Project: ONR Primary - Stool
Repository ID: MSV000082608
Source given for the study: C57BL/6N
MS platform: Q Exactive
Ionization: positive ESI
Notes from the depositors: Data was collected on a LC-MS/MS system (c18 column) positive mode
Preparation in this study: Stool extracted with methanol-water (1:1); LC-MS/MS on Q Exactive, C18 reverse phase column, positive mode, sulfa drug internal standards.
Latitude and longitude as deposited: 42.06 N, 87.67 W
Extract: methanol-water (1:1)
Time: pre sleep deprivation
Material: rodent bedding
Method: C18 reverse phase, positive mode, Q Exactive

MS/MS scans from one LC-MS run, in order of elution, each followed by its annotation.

spec = Spectrum(id="F1", pepmass=367.2473, precursorCharge="1+", rtSec=319, mz=[57.034, 67.055, 69.070, 71.086, 81.070, 91.054, 93.070, 95.086, 107.049, 107.086, 109.101, 121.101, 125.097, 133.101, 145.102, 163.112, 165.128, 247.207, 275.201, 293.211, 335.092, 367.246], i=[8, 25, 11, 20, 27, 11, 9, 23, 10, 8, 12, 12, 11, 9, 9, 12, 8, 11, 59, 22, 29, 100], ion=["C3H5O+", "C5H7+", "C5H9+", "C5H11+", "C6H9+", "C7H7+", "C7H9+", "C7H11+", "C7H7O+", "C8H11+", "C8H13+", "C9H13+", "C8H13O+", "C10H13+", "C11H13+", "C11H15O+", "C11H17O+", "", "C18H27O2+ (C3H8O3 lost)", "C18H29O3+ (C3H6O2 lost)", "", "C21H35O5+ precursor"])
ID: The ion is C21H35O5+.

spec = Spectrum(id="F2", pepmass=242.1175, precursorCharge="1+", rtSec=320, mz=[105.070, 121.028, 122.096, 242.118], i=[69, 100, 47, 32], ion=["C8H9+ (C7H7NO2 lost)", "C7H5O2+ (C8H11N lost)", "C8H12N+ (C7H4O2 lost)", "C15H16NO2+ precursor"])
ID: Likely formula C15H15NO2 ([M+H]+, ion C15H16NO2+). Likely class: Benzene and substituted derivatives.
Structure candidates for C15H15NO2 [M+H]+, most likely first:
2-hydroxy-N-(2-phenylethyl)benzamide, O=C(NCCc1ccccc1)c1ccccc1O 0.48
O=C1C=CC(=C(O)NCCc2ccccc2)C=C1 (in silico) 0.05
none of these 0.47

spec = Spectrum(id="F3", pepmass=413.2533, precursorCharge="1+", rtSec=320, mz=[67.055, 69.070, 79.054, 81.070, 83.086, 93.070, 95.086, 96.089, 97.101, 105.071, 107.086, 109.101, 121.101, 123.117, 133.102, 135.117, 137.132, 159.117, 173.132, 177.055, 279.231, 325.177], i=[62, 9, 5, 100, 7, 6, 83, 5, 7, 6, 5, 40, 8, 21, 5, 9, 9, 6, 10, 5, 21, 6], ion=["C5H7+", "C5H9+", "C6H7+", "C6H9+", "C6H11+", "C7H9+", "C7H11+", "", "C7H13+", "C8H9+", "C8H11+", "C8H13+", "C9H13+", "C9H15+", "C10H13+", "C10H15+", "C10H17+", "C12H15+", "C13H17+", "C10H9O3+", "C18H31O2+ (C4H6O5 lost)", ""])
ID: Likely formula C22H36O7 ([M+H]+, ion C22H37O7+).

spec = Spectrum(id="F4", pepmass=257.1170, precursorCharge="1+", rtSec=321, mz=[105.070, 129.070, 131.086, 140.068, 141.070, 143.086, 145.101, 155.085, 157.101, 168.094, 169.101, 171.117, 175.075, 183.117, 185.132, 187.075, 197.096, 211.112, 215.107, 229.123, 239.106, 257.117], i=[31, 18, 17, 31, 17, 51, 37, 25, 10, 9, 35, 17, 18, 100, 28, 16, 10, 52, 10, 69, 41, 83], ion=["C8H9+ (C8H8O3 lost)", "C10H9+ (C6H8O3 lost)", "C10H11+ (C6H6O3 lost)", "", "C11H9+ (C5H8O3 lost)", "C11H11+ (C5H6O3 lost)", "C11H13+ (C5H4O3 lost)", "C12H11+ (C4H6O3 lost)", "C12H13+ (C4H4O3 lost)", "", "C13H13+ (C3H4O3 lost)", "C13H15+ (C3H2O3 lost)", "C11H11O2+ (C5H6O lost)", "C14H15+ (C2H2O3 lost)", "C14H17+ (C2O3 lost)", "C12H11O2+ (C4H6O lost)", "C14H13O+ (C2H4O2 lost)", "C15H15O+ (CH2O2 lost)", "C14H15O2+ (C2H2O lost)", "C15H17O2+ (CO lost)", "C16H15O2+ (H2O lost)", "C16H17O3+ precursor"])
ID: The ion is C16H17O3+.

spec = Spectrum(id="F5", pepmass=239.1067, precursorCharge="1+", rtSec=322, mz=[53.039, 76.043, 81.070, 91.054, 143.085, 145.172, 155.085, 169.101, 183.117, 193.101, 195.118, 196.089, 197.097, 211.076, 211.112, 221.095, 239.107], i=[3, 4, 6, 5, 5, 4, 20, 5, 31, 21, 5, 7, 9, 30, 43, 6, 100], ion=["C4H5+ (C12H10O2 lost)", "", "C6H9+ (C10H6O2 lost)", "C7H7+ (C9H8O2 lost)", "C11H11+ (C5H4O2 lost)", "", "C12H11+ (C4H4O2 lost)", "C13H13+ (C3H2O2 lost)", "C14H15+ (C2O2 lost)", "C15H13+ (CH2O2 lost)", "", "C14H12O+•", "C14H13O+ (C2H2O lost)", "C14H11O2+ (C2H4 lost)", "C15H15O+ (CO lost)", "C16H13O+ (H2O lost)", "C16H15O2+ precursor"])
ID: The ion is C16H15O2+. Co-elutes with F4, which gives this ion as a fragment: possibly formed in the source.

spec = Spectrum(id="F6", pepmass=327.2317, precursorCharge="1+", rtSec=325, mz=[69.070, 81.070, 95.086, 107.049, 107.085, 109.101, 119.085, 123.117, 133.101, 137.060, 137.132, 143.086, 149.133, 157.102, 163.148, 185.096, 189.091, 191.179, 203.107, 281.226, 309.221, 327.232], i=[7, 16, 19, 9, 8, 10, 7, 8, 8, 10, 15, 9, 12, 8, 10, 8, 7, 9, 13, 13, 40, 100], ion=["C5H9+", "C6H9+", "C7H11+", "C7H7O+", "C8H11+", "C8H13+", "C9H11+", "C9H15+", "C10H13+ (C12H18O2 lost)", "C8H9O2+ (C14H22 lost)", "C10H17+ (C12H14O2 lost)", "C11H11+ (C11H20O2 lost)", "C11H17+ (C11H14O2 lost)", "C12H13+ (C10H18O2 lost)", "C12H19+ (C10H12O2 lost)", "C13H13O+ (C9H18O lost)", "C12H13O2+ (C10H18 lost)", "C14H23+ (C8H8O2 lost)", "C13H15O2+ (C9H16 lost)", "C21H29+ (CH2O2 lost)", "C22H29O+ (H2O lost)", "C22H31O2+ precursor"])
ID: The ion is C22H31O2+.

spec = Spectrum(id="F7", pepmass=349.2371, precursorCharge="1+", rtSec=325, mz=[55.055, 67.054, 69.070, 79.054, 81.070, 91.054, 93.070, 95.085, 105.070, 107.085, 119.086, 121.102, 131.085, 133.101, 135.116, 147.117, 151.112, 173.133, 257.190, 275.200, 276.203, 349.237], i=[9, 11, 11, 7, 22, 8, 24, 20, 19, 18, 24, 9, 9, 30, 7, 20, 9, 9, 25, 100, 9, 26], ion=["C4H7+", "C5H7+", "C5H9+", "C6H7+", "C6H9+", "C7H7+", "C7H9+", "C7H11+", "C8H9+", "C8H11+", "C9H11+", "C9H13+", "C10H11+", "C10H13+", "C10H15+", "C11H15+", "C10H15O+ (C11H18O3 lost)", "C13H17+ (C8H16O4 lost)", "C18H25O+ (C3H8O3 lost)", "C18H27O2+ (C3H6O2 lost)", "", "C21H33O4+ precursor"])
ID: The ion is C21H33O4+.
Structure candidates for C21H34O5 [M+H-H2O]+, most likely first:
CCC=CCC1C(=O)C=CC1CCCCCCCC(=O)OCC(O)CO 0.38
none of these 0.62

spec = Spectrum(id="F8", pepmass=263.1640, precursorCharge="1+", rtSec=330, mz=[67.055, 69.070, 81.070, 91.055, 93.070, 95.086, 105.070, 107.086, 109.101, 129.069, 131.085, 133.101, 143.085, 145.101, 149.060, 157.101, 185.133, 186.137, 213.127, 217.123, 245.153, 263.164], i=[15, 10, 7, 10, 9, 24, 23, 26, 22, 16, 18, 7, 25, 7, 8, 29, 77, 7, 42, 8, 87, 100], ion=["C5H7+ (C11H16O3 lost)", "C5H9+ (C11H14O3 lost)", "C6H9+ (C10H14O3 lost)", "C7H7+ (C9H16O3 lost)", "C7H9+ (C9H14O3 lost)", "C7H11+ (C9H12O3 lost)", "C8H9+ (C8H14O3 lost)", "C8H11+ (C8H12O3 lost)", "C8H13+ (C8H10O3 lost)", "C10H9+ (C6H14O3 lost)", "C10H11+ (C6H12O3 lost)", "C10H13+ (C6H10O3 lost)", "C11H11+ (C5H12O3 lost)", "C11H13+ (C5H10O3 lost)", "C9H9O2+ (C7H14O lost)", "C12H13+ (C4H10O3 lost)", "C14H17+ (C2H6O3 lost)", "", "C15H17O+ (CH6O2 lost)", "C14H17O2+ (C2H6O lost)", "C16H21O2+ (H2O lost)", "C16H23O3+ precursor"])
ID: The ion is C16H23O3+.
Structure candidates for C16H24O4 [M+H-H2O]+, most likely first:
CC1CCCC=CC2CC(O)CC2C(O)C=CC(=O)O1 0.20
none of these 0.80

spec = Spectrum(id="F9", pepmass=267.1953, precursorCharge="1+", rtSec=331, mz=[57.070, 69.070, 71.086, 81.070, 85.065, 93.070, 95.086, 109.101, 111.080, 119.085, 121.101, 123.080, 123.117, 125.096, 133.101, 135.081, 135.117, 159.117, 177.127, 231.174, 249.185, 267.195], i=[5, 7, 5, 5, 4, 8, 18, 8, 20, 11, 100, 31, 5, 7, 8, 5, 5, 20, 4, 15, 22, 19], ion=["C4H9+", "C5H9+ (C11H18O3 lost)", "C5H11+ (C11H16O3 lost)", "C6H9+ (C10H18O3 lost)", "C5H9O+ (C11H18O2 lost)", "C7H9+ (C9H18O3 lost)", "C7H11+ (C9H16O3 lost)", "C8H13+ (C8H14O3 lost)", "C7H11O+ (C9H16O2 lost)", "C9H11+ (C7H16O3 lost)", "C9H13+ (C7H14O3 lost)", "C8H11O+ (C8H16O2 lost)", "C9H15+ (C7H12O3 lost)", "C8H13O+ (C8H14O2 lost)", "C10H13+ (C6H14O3 lost)", "C9H11O+ (C7H16O2 lost)", "C10H15+ (C6H12O3 lost)", "", "C12H17O+ (C4H10O2 lost)", "C16H23O+ (2 H2O lost)", "C16H25O2+ (H2O lost)", "C16H27O3+ precursor"])
ID: The ion is C16H27O3+.

spec = Spectrum(id="F10", pepmass=271.2418, precursorCharge="1+", rtSec=332, mz=[81.070, 93.070, 95.086, 105.070, 107.085, 109.101, 119.086, 121.101, 123.117, 133.101, 135.117, 145.101, 147.117, 149.133, 161.133, 163.148, 175.148, 177.165, 189.163, 201.164, 215.180, 271.242], i=[9, 5, 18, 6, 9, 29, 6, 12, 6, 6, 6, 4, 9, 13, 13, 16, 14, 5, 6, 11, 13, 100], ion=["C6H9+ (C14H22 lost)", "C7H9+ (C13H22 lost)", "C7H11+ (C13H20 lost)", "C8H9+ (C12H22 lost)", "C8H11+ (C12H20 lost)", "C8H13+ (C12H18 lost)", "C9H11+ (C11H20 lost)", "C9H13+ (C11H18 lost)", "C9H15+ (C11H16 lost)", "C10H13+ (C10H18 lost)", "C10H15+ (C10H16 lost)", "C11H13+ (C9H18 lost)", "C11H15+ (C9H16 lost)", "C11H17+ (C9H14 lost)", "C12H17+ (C8H14 lost)", "C12H19+ (C8H12 lost)", "C13H19+ (C7H12 lost)", "C13H21+ (C7H10 lost)", "C14H21+ (C6H10 lost)", "C15H21+ (C5H10 lost)", "C16H23+ (C4H8 lost)", "C20H31+ precursor"])
ID: The ion is C20H31+.

spec = Spectrum(id="F11", pepmass=289.2521, precursorCharge="1+", rtSec=334, mz=[67.055, 69.070, 81.070, 93.070, 95.085, 105.070, 107.085, 109.101, 119.086, 121.101, 123.117, 125.096, 133.101, 135.117, 147.117, 149.132, 161.132, 163.148, 175.148, 189.164, 271.242, 289.252], i=[7, 7, 21, 11, 23, 6, 21, 21, 7, 15, 22, 6, 6, 12, 7, 46, 8, 100, 9, 6, 16, 60], ion=["C5H7+", "C5H9+", "C6H9+", "C7H9+ (C13H24O lost)", "C7H11+ (C13H22O lost)", "C8H9+ (C12H24O lost)", "C8H11+ (C12H22O lost)", "C8H13+ (C12H20O lost)", "C9H11+ (C11H22O lost)", "C9H13+ (C11H20O lost)", "C9H15+ (C11H18O lost)", "C8H13O+ (C12H20 lost)", "C10H13+ (C10H20O lost)", "C10H15+ (C10H18O lost)", "C11H15+ (C9H18O lost)", "C11H17+ (C9H16O lost)", "C12H17+ (C8H16O lost)", "C12H19+ (C8H14O lost)", "C13H19+ (C7H14O lost)", "C14H21+ (C6H12O lost)", "C20H31+ (H2O lost)", "C20H33O+ precursor"])
ID: The ion is C20H33O+.

spec = Spectrum(id="F12", pepmass=545.3834, precursorCharge="1+", rtSec=336, mz=[67.055, 69.070, 71.086, 79.054, 81.070, 83.086, 91.054, 93.070, 95.086, 99.080, 105.070, 107.085, 111.081, 113.096, 121.101, 133.101, 147.044, 149.132, 151.112, 159.117, 277.216, 545.385], i=[68, 30, 46, 47, 100, 29, 32, 79, 49, 33, 30, 63, 51, 28, 41, 33, 44, 31, 26, 26, 92, 59], ion=["C5H7+", "C5H9+", "C5H11+", "C6H7+", "C6H9+", "C6H11+", "C7H7+", "C7H9+", "C7H11+", "C6H11O+", "C8H9+", "C8H11+", "C7H11O+", "C7H13O+", "C9H13+", "C10H13+", "C9H7O2+", "C11H17+", "C10H15O+", "C12H15+", "C18H29O2+", "C33H53O6+ precursor"])
ID: The ion is C33H53O6+.

spec = Spectrum(id="F13", pepmass=280.2631, precursorCharge="1+", rtSec=337, mz=[55.055, 67.055, 69.070, 79.054, 81.070, 82.073, 83.086, 93.070, 95.086, 96.089, 107.086, 109.101, 121.101, 123.117, 131.085, 133.101, 135.117, 137.132, 149.132, 159.117, 173.132, 261.221], i=[10, 72, 21, 13, 100, 11, 11, 19, 81, 12, 17, 36, 17, 24, 7, 7, 15, 19, 9, 7, 9, 11], ion=["C4H7+", "C5H7+", "C5H9+", "C6H7+", "C6H9+ (C12H25NO lost)", "", "C6H11+ (C12H23NO lost)", "C7H9+ (C11H25NO lost)", "C7H11+ (C11H23NO lost)", "", "C8H11+ (C10H23NO lost)", "C8H13+ (C10H21NO lost)", "C9H13+ (C9H21NO lost)", "C9H15+ (C9H19NO lost)", "C10H11+ (C8H23NO lost)", "C10H13+ (C8H21NO lost)", "C10H15+ (C8H19NO lost)", "C10H17+ (C8H17NO lost)", "C11H17+ (C7H17NO lost)", "", "", ""])
ID: The ion is C18H34NO+.

spec = Spectrum(id="F14", pepmass=251.1065, precursorCharge="1+", rtSec=338, mz=[91.054, 115.054, 117.070, 129.070, 143.049, 145.065, 155.049, 173.060, 174.063, 205.101, 215.086, 233.096, 251.107], i=[33, 16, 28, 12, 18, 15, 7, 100, 4, 34, 13, 18, 25], ion=["C7H7+ (C10H8O2 lost)", "C9H7+ (C8H8O2 lost)", "C9H9+ (C8H6O2 lost)", "C10H9+ (C7H6O2 lost)", "C10H7O+ (C7H8O lost)", "C10H9O+ (C7H6O lost)", "C11H7O+ (C6H8O lost)", "C11H9O2+ (C6H6 lost)", "", "C16H13+ (CH2O2 lost)", "C17H11+ (2 H2O lost)", "C17H13O+ (H2O lost)", "C17H15O2+ precursor"])
ID: Likely formula C17H14O2 ([M+H]+, ion C17H15O2+).
Structure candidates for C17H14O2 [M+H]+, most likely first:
Ralfuranone L, O=C1OCC(c2ccccc2)=C1Cc1ccccc1 0.30
gymnoascolide A, O=C1OCC(Cc2ccccc2)=C1c1ccccc1 0.09
4-benzyl-2-phenyl-2H-furan-5-one, O=C1OC(c2ccccc2)C=C1Cc1ccccc1 0.04
none of these 0.57

spec = Spectrum(id="F15", pepmass=239.1428, precursorCharge="1+", rtSec=342, mz=[54.905, 55.018, 81.070, 89.060, 96.873, 105.070, 117.070, 119.086, 121.043, 153.069, 155.086, 166.078, 169.102, 181.101, 183.080, 183.117, 197.097, 197.133, 212.796, 221.133, 239.144], i=[4, 4, 5, 6, 4, 7, 5, 5, 4, 5, 10, 6, 5, 54, 7, 7, 19, 6, 6, 7, 100], ion=["", "C3H3O+ (C14H16 lost)", "C6H9+ (C11H10O lost)", "", "", "C8H9+ (C9H10O lost)", "C9H9+ (C8H10O lost)", "C9H11+ (C8H8O lost)", "", "C12H9+ (C5H10O lost)", "C12H11+ (C5H8O lost)", "C13H10+•", "C13H13+ (C4H6O lost)", "C14H13+ (C3H6O lost)", "C13H11O+ (C4H8 lost)", "C14H15+ (C3H4O lost)", "C14H13O+ (C3H6 lost)", "C15H17+ (C2H2O lost)", "", "C17H17+ (H2O lost)", "C17H19O+ precursor"])
ID: The ion is C17H19O+.

spec = Spectrum(id="F16", pepmass=382.2589, precursorCharge="1+", rtSec=343, mz=[71.086, 80.050, 97.101, 99.080, 107.085, 109.101, 125.096, 164.107, 192.138, 290.211, 364.249], i=[15, 20, 4, 5, 5, 4, 10, 22, 100, 42, 10], ion=["C5H11+", "C5H6N+", "C7H13+", "C6H11O+", "C8H11+", "C8H13+", "C8H13O+", "C10H14NO+", "C12H18NO+ (C9H18O4 lost)", "C18H28NO2+ (C3H8O3 lost)", "C21H34NO4+ (H2O lost)"])
ID: Likely formula C21H35NO5 ([M+H]+, ion C21H36NO5+).

spec = Spectrum(id="F17", pepmass=406.3163, precursorCharge="1+", rtSec=348, mz=[60.045, 67.054, 74.060, 84.044, 88.039, 96.045, 102.055, 104.071, 106.050, 118.050, 130.050, 148.060, 340.287, 370.297, 384.466, 388.305, 406.315], i=[13, 7, 11, 14, 9, 6, 59, 12, 12, 13, 30, 100, 10, 9, 7, 31, 67], ion=["C2H6NO+", "C5H7+", "C3H8NO+", "C4H6NO+", "C3H6NO2+", "C5H6NO+", "C4H8NO2+", "C4H10NO2+", "C3H8NO3+", "C4H8NO3+", "C5H8NO3+", "C5H10NO4+", "", "", "", "C21H42NO5+ (H2O lost)", "C21H44NO6+ precursor"])
ID: Likely formula C21H43NO6 ([M+H]+, ion C21H44NO6+).

spec = Spectrum(id="F18", pepmass=347.2216, precursorCharge="1+", rtSec=348, mz=[69.070, 72.081, 81.070, 95.086, 101.060, 109.101, 113.060, 117.070, 119.085, 120.081, 133.101, 143.086, 145.101, 147.116, 157.101, 175.112, 189.091, 191.107, 193.122, 283.204, 301.217, 347.220], i=[47, 10, 13, 11, 100, 41, 28, 8, 9, 12, 8, 16, 40, 10, 13, 11, 58, 12, 11, 8, 9, 61], ion=["C5H9+", "", "C6H9+", "C7H11+", "C5H9O2+", "C8H13+", "C6H9O2+", "C9H9+", "C9H11+", "", "C10H13+", "C11H11+", "C11H13+", "C11H15+", "C12H13+ (C9H18O4 lost)", "C12H15O+ (C9H16O3 lost)", "C12H13O2+ (C9H18O2 lost)", "C12H15O2+ (C9H16O2 lost)", "C12H17O2+ (C9H14O2 lost)", "", "", "C21H31O4+ precursor"])
ID: C21H31O4+ fits the precursor and fragments; [M+H]+ of C21H30O4. Structure not assigned.

spec = Spectrum(id="F19", pepmass=376.3057, precursorCharge="1+", rtSec=349, mz=[62.060, 72.045, 74.060, 76.039, 88.039, 118.050, 282.278, 310.274, 312.289, 322.273, 340.284, 358.295, 376.305], i=[5, 36, 7, 8, 12, 100, 7, 6, 4, 5, 12, 13, 37], ion=["C2H8NO+", "C3H6NO+", "C3H8NO+", "C2H6NO2+", "C3H6NO2+", "C4H8NO3+", "", "C19H36NO2+ (CH6O3 lost)", "C19H38NO2+ (CH2O2 + H2O lost)", "", "C20H38NO3+ (2 H2O lost)", "C20H40NO4+ (H2O lost)", "C20H42NO5+ precursor"])
ID: Likely formula C20H41NO5 ([M+H]+, ion C20H42NO5+). Likely class: Carboxylic acids and derivatives.
Structure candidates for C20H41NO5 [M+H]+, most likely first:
CCCCCCCCCCCCCCC(O)C(O)C(CO)NCC(=O)O (in silico) 0.19
none of these 0.81

spec = Spectrum(id="F20", pepmass=353.2686, precursorCharge="1+", rtSec=351, mz=[67.055, 79.054, 81.070, 93.070, 95.086, 105.070, 107.086, 109.101, 121.101, 123.117, 131.085, 135.117, 145.101, 147.117, 149.133, 159.117, 161.133, 163.148, 173.132, 187.148, 243.211, 261.221], i=[56, 26, 81, 47, 74, 15, 48, 41, 42, 22, 26, 42, 25, 17, 36, 23, 16, 30, 31, 21, 41, 100], ion=["C5H7+", "C6H7+", "C6H9+", "C7H9+", "C7H11+", "C8H9+", "C8H11+", "C8H13+", "C9H13+", "C9H15+", "C10H11+", "C10H15+", "C11H13+", "C11H15+", "C11H17+", "C12H15+ (C9H22O4 lost)", "C12H17+ (C9H20O4 lost)", "C12H19+ (C9H18O4 lost)", "C13H17+ (C8H20O4 lost)", "C14H19+ (C7H18O4 lost)", "C18H27+ (C3H10O4 lost)", "C18H29O+ (C3H8O3 lost)"])
ID: [M+H]+ of MG 18:3, C21H36O4.

spec = Spectrum(id="F21", pepmass=254.2112, precursorCharge="1+", rtSec=352, mz=[55.055, 57.070, 67.054, 69.070, 71.086, 81.070, 83.086, 85.101, 95.086, 100.076, 109.101, 123.117, 137.132, 140.107, 154.123, 166.123, 168.138, 180.139, 197.133, 211.205, 236.201, 254.212], i=[11, 38, 9, 18, 36, 22, 13, 28, 21, 15, 17, 15, 31, 12, 63, 52, 13, 14, 10, 10, 38, 100], ion=["C4H7+ (C11H21NO2 lost)", "C4H9+ (C11H19NO2 lost)", "C5H7+ (C10H21NO2 lost)", "C5H9+ (C10H19NO2 lost)", "C5H11+ (C10H17NO2 lost)", "C6H9+ (C9H19NO2 lost)", "C6H11+ (C9H17NO2 lost)", "C6H13+ (C9H15NO2 lost)", "C7H11+ (C8H17NO2 lost)", "C5H10NO+ (C10H18O lost)", "C8H13+ (C7H15NO2 lost)", "C9H15+ (C6H13NO2 lost)", "C10H17+ (C5H11NO2 lost)", "C8H14NO+ (C7H14O lost)", "C9H16NO+ (C6H12O lost)", "C10H16NO+ (C5H12O lost)", "C10H18NO+ (C5H10O lost)", "C11H18NO+ (C4H10O lost)", "", "C14H27O+ (HNCO lost)", "C15H26NO+ (H2O lost)", "C15H28NO2+ precursor"])
ID: The ion is C15H28NO2+.

spec = Spectrum(id="F22", pepmass=281.1895, precursorCharge="1+", rtSec=353, mz=[57.070, 69.070, 81.070, 83.086, 93.070, 95.086, 97.101, 109.101, 169.101, 181.101, 183.117, 185.133, 195.116, 197.133, 207.117, 211.148, 221.133, 223.147, 235.147, 253.195, 263.179, 281.190], i=[13, 15, 28, 14, 11, 15, 11, 11, 11, 16, 20, 28, 12, 11, 11, 14, 22, 19, 13, 13, 37, 100], ion=["C4H9+", "C5H9+", "C6H9+", "C6H11+ (C14H14O lost)", "C7H9+ (C13H16O lost)", "C7H11+ (C13H14O lost)", "C7H13+ (C13H12O lost)", "C8H13+ (C12H12O lost)", "C13H13+ (C7H12O lost)", "C14H13+ (C6H12O lost)", "C14H15+ (C6H10O lost)", "C14H17+ (C6H8O lost)", "C15H15+ (C5H10O lost)", "C15H17+ (C5H8O lost)", "C16H15+ (C4H10O lost)", "C16H19+ (C4H6O lost)", "C17H17+ (C3H8O lost)", "C17H19+ (C3H6O lost)", "C18H19+ (C2H6O lost)", "C19H25+ (CO lost)", "C20H23+ (H2O lost)", "C20H25O+ precursor"])
ID: The ion is C20H25O+.

spec = Spectrum(id="F23", pepmass=298.2734, precursorCharge="1+", rtSec=357, mz=[57.070, 58.029, 67.055, 71.086, 72.045, 81.070, 85.101, 95.086, 109.101, 279.222], i=[6, 6, 6, 6, 100, 6, 5, 11, 4, 6], ion=["C4H9+", "C2H4NO+", "C5H7+", "C5H11+", "C3H6NO+", "C6H9+", "C6H13+", "C7H11+", "C8H13+ (C10H23NO2 lost)", ""])
ID: The ion is C18H36NO2+.

spec = Spectrum(id="F24", pepmass=351.2528, precursorCharge="1+", rtSec=359, mz=[57.034, 67.055, 71.086, 79.054, 81.070, 91.054, 93.070, 95.086, 99.080, 105.070, 107.086, 109.101, 119.086, 121.101, 133.101, 135.117, 147.117, 151.112, 161.132, 179.143, 277.216, 351.253], i=[17, 29, 59, 33, 48, 23, 47, 35, 39, 17, 36, 16, 24, 35, 21, 43, 17, 22, 23, 100, 28, 32], ion=["C3H5O+", "C5H7+", "C5H11+", "C6H7+", "C6H9+", "C7H7+", "C7H9+", "C7H11+", "C6H11O+", "C8H9+", "C8H11+", "C8H13+", "C9H11+", "C9H13+", "C10H13+", "C10H15+", "C11H15+", "C10H15O+", "C12H17+ (C9H18O4 lost)", "C12H19O+ (C9H16O3 lost)", "C18H29O2+ (C3H6O2 lost)", "C21H35O4+ precursor"])
ID: The ion is C21H35O4+.

spec = Spectrum(id="F25", pepmass=247.1327, precursorCharge="1+", rtSec=362, mz=[81.070, 93.024, 93.963, 107.086, 124.087, 129.859, 229.122, 247.133], i=[2, 2, 3, 3, 12, 3, 27, 100], ion=["C6H9+ (C9H10O3 lost)", "", "", "C8H11+ (C7H8O3 lost)", "", "", "C15H17O2+ (H2O lost)", "C15H19O3+ precursor"])
ID: The ion is C15H19O3+.
